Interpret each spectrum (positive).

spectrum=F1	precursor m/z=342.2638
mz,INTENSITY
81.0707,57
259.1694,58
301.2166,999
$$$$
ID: No annotation. Energy setting: 27.5.

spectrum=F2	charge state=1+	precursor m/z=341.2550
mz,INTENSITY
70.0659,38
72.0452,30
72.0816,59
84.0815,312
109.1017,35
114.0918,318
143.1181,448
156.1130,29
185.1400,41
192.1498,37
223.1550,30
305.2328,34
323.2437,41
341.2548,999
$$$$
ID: Peaks explained: 143.1181 C7H15N2O+, 114.0918 C6H12NO+. Likely formula C17H32N4O3 ([M+H]+, ion C17H33N4O3+). Energy setting: 27.5.

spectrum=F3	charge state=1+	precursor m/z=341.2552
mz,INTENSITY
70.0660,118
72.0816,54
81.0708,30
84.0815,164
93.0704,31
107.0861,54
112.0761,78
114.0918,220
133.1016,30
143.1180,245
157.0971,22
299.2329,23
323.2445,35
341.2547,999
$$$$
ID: Peaks explained: 143.1180 C7H15N2O+, 114.0918 C6H12NO+, 112.0761 C6H10NO+, 84.0815 C5H10N+, 72.0816 C4H10N+, 70.0660 C4H8N+. Likely formula C17H32N4O3 ([M+H]+, ion C17H33N4O3+). Energy setting: 27.5.

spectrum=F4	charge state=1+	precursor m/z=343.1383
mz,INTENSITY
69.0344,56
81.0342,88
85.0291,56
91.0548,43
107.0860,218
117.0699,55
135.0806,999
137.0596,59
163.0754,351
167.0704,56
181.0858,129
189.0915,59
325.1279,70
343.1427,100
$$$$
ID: Fragments: 163.0754 C10H11O2+, 135.0806 C9H11O+. Ion formula C16H23O8+; adduct and structure open. Energy setting: 27.5.

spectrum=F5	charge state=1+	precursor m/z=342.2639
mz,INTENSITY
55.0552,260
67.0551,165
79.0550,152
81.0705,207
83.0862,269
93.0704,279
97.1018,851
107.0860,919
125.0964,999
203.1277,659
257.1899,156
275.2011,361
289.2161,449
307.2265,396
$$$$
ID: Likely formula C19H32O4 ([M+NH4]+, ion C19H36NO4+). Energy setting: 27.5.

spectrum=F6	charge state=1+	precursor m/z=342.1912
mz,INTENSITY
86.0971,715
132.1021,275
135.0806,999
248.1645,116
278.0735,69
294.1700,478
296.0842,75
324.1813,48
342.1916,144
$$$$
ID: Peaks explained: 135.0806 C9H11O+, 86.0971 C5H12N+. Ion formula C17H28NO6+; adduct and structure open. Likely class: Carboxylic acids and derivatives. Energy setting: 27.5.

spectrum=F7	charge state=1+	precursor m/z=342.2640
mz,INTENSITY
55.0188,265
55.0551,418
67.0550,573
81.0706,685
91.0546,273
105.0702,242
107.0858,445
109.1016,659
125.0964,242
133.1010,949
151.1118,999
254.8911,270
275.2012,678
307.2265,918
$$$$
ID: Peaks explained: 307.2265 C19H31O3+, 275.2012 C18H27O2+, 151.1118 C10H15O+, 133.1010 C10H13+, 109.1016 C8H13+, 81.0706 C6H9+. Likely formula C19H32O4 ([M+NH4]+, ion C19H36NO4+). Energy setting: 27.5.

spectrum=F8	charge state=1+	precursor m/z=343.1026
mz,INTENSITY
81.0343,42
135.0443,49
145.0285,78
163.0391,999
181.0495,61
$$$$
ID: Fragment formulas: 181.0495 C9H9O4+, 163.0391 C9H7O3+, 145.0285 C9H5O2+, 135.0443 C8H7O2+. Ion formula C15H19O9+; adduct and structure open. Likely class: Cinnamic acids and derivatives. Energy setting: 27.5.

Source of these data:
Study organism: Selaginella moellendorffii
Instrument: Q Exactive
Study: Reference metabolome of Selaginella moellendorffii, several tissues, redundant spectra removed
